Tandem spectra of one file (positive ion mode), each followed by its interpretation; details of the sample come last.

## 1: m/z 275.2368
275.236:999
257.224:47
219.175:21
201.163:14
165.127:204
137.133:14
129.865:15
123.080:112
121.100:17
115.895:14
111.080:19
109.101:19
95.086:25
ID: Main product ions: 219.175 C15H23O+, 165.127 C11H17O+, 123.080 C8H11O+, 111.080 C7H11O+, 109.101 C8H13+, 95.086 C7H11+. Ion formula C19H31O+; adduct and structure open. (p = 1.00). Retention time: 79.8 min.

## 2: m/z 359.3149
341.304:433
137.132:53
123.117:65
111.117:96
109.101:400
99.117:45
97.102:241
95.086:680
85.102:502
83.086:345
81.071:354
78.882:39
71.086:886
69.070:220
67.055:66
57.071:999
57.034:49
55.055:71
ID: [M+H]+ of MG 18:0, C21H42O4; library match, given at the level the spectrum supports. (monoacylglycerol). Retention time: 80.6 min.

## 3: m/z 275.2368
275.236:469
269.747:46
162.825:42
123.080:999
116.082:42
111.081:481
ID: Fragments: 123.080 C8H11O+, 111.081 C7H11O+. Ion formula C19H31O+; adduct and structure open. (p = 0.93). Retention time: 80.2 min.
Possible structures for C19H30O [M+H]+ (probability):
- CC(C)C1CCC2(C)CC3=CC(=O)CC3C(C)CCC12 0.37
- C=C1C(=O)CC(C(C)C)C1(C)CCC1(C)C=CCCC1 0.09
- CCC1=C2CCC3C(C)(C)CCCC3(C)C2CCC1=O 0.08
- other 0.46

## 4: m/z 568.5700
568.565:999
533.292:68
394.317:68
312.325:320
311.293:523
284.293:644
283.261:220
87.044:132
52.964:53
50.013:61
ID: Ion formula C36H74NO3+; adduct and structure open. Likely class: Fatty Acyls. (p = 0.99). Retention time: 79.8 min.

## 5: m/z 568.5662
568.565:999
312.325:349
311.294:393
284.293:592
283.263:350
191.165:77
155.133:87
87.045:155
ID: Ion formula C36H74NO3+; adduct and structure open. Likely class: Fatty Acyls. (p = 0.99). Retention time: 79.8 min.

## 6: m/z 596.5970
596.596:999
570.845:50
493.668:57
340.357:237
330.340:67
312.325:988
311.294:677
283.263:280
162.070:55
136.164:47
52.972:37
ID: Ion formula C38H78NO3+; adduct and structure open. (p = 1.00). Retention time: 80.5 min.

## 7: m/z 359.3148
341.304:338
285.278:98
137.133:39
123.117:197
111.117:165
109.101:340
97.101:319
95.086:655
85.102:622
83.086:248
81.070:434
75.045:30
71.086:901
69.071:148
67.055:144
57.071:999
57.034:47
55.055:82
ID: Main product ions: 109.101 C8H13+, 95.086 C7H11+, 85.102 C6H13+, 81.070 C6H9+, 71.086 C5H11+, 57.071 C4H9+. C21H42O4, seen as [M+H]+: MG 18:0. Retention time: 80.9 min.

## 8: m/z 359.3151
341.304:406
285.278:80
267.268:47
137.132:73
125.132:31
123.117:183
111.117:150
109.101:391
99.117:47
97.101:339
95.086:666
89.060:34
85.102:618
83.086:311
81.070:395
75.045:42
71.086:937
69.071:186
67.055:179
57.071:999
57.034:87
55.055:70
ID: C21H42O4, seen as [M+H]+: MG 18:0. The spectrum gives chain length, not branching or attachment site. Retention time: 80.8 min.

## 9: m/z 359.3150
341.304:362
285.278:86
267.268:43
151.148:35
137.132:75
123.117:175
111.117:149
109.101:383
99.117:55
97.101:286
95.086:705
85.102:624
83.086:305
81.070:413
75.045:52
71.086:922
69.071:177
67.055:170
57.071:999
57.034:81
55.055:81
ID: MG 18:0, C21H42O4, [M+H]+ (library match). Belongs to monoacylglycerol. Retention time: 80.9 min.

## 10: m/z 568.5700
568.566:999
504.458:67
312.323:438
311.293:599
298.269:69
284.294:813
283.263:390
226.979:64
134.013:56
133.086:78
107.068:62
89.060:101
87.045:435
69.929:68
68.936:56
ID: Ion formula C36H74NO3+; adduct and structure open. Likely class: Fatty Acyls. (p = 0.99). Retention time: 79.8 min.

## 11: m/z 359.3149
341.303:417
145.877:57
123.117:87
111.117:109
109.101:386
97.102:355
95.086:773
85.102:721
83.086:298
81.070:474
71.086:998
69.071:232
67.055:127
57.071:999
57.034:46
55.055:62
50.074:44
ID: Fragments: 95.086 C7H11+, 85.102 C6H13+, 71.086 C5H11+, 57.071 C4H9+. MG 18:0, C21H42O4, [M+H]+ (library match). Retention time: 80.6 min.

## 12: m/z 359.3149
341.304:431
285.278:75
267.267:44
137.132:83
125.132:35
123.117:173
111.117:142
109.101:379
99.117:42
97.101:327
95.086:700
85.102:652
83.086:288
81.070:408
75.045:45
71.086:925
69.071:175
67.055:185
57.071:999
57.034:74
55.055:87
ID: MG 18:0, C21H42O4, [M+H]+ (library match). Retention time: 80.9 min.

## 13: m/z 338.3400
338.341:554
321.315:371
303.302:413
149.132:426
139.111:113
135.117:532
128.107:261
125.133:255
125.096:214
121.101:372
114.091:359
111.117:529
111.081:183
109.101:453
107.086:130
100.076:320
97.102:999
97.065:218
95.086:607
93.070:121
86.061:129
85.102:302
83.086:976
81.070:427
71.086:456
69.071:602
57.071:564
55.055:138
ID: Peaks explained: 97.102 C7H13+, 95.086 C7H11+, 83.086 C6H11+, 69.071 C5H9+. [M+H]+ of FA 22:1 amide, C22H43NO; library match, given at the level the spectrum supports. Retention time: 81.9 min.

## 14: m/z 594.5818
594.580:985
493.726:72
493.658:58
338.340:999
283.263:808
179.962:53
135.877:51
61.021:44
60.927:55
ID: Ion formula C38H76NO3+; adduct and structure open. (p = 0.99). Retention time: 79.8 min.

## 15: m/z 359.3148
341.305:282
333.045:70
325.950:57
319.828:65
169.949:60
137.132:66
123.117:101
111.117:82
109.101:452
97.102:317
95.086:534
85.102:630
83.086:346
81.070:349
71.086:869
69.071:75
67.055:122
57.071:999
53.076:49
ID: C21H42O4, seen as [M+H]+: MG 18:0. Compound class: monoacylglycerol. Retention time: 81.0 min.

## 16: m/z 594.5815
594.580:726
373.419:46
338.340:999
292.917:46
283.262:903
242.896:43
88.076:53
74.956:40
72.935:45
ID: Peaks explained: 338.340 C22H44NO+, 283.262 C18H35O2+, 88.076 C4H10NO+. Ion formula C38H76NO3+; adduct and structure open. (p = 0.98). Retention time: 79.7 min.

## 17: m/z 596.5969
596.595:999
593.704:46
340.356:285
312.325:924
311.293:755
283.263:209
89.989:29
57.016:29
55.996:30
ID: Ion formula C38H78NO3+; adduct and structure open. Likely class: Fatty Acyls. (p = 1.00). Retention time: 80.4 min.

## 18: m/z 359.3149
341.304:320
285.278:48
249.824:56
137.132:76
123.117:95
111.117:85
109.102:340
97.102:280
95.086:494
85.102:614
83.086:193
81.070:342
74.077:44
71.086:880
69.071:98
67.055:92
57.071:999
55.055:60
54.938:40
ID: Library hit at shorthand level: MG 18:0 | C21H42O4 | [M+H]+. Compound class: monoacylglycerol. Retention time: 80.6 min.

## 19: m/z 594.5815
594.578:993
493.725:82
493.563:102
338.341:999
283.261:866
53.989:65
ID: Ion formula C38H76NO3+; adduct and structure open. (p = 0.99). Retention time: 79.8 min.

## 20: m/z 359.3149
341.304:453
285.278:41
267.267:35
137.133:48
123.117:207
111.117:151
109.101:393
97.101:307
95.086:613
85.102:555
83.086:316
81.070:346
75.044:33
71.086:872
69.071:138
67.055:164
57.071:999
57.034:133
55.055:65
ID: [M+H]+ of MG 18:0, C21H42O4; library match, given at the level the spectrum supports. Branching and the place of the chain on the backbone are not determined. Retention time: 80.8 min.

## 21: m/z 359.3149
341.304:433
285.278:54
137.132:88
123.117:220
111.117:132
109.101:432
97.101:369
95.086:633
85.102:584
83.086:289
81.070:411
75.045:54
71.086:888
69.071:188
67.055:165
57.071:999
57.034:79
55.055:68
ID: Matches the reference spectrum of MG 18:0: C21H42O4, ion [M+H]+. Belongs to monoacylglycerol. Retention time: 80.8 min.

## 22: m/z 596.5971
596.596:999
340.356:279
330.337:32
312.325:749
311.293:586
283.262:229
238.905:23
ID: Ion formula C38H78NO3+; adduct and structure open. (p = 1.00). Retention time: 80.5 min.

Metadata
Sample origin: Streptomyces coelicolor
MS platform: Diones UltiMate 3000
Preparation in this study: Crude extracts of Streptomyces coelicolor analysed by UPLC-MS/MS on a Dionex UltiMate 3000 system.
Title: Streptomyces data August 2019
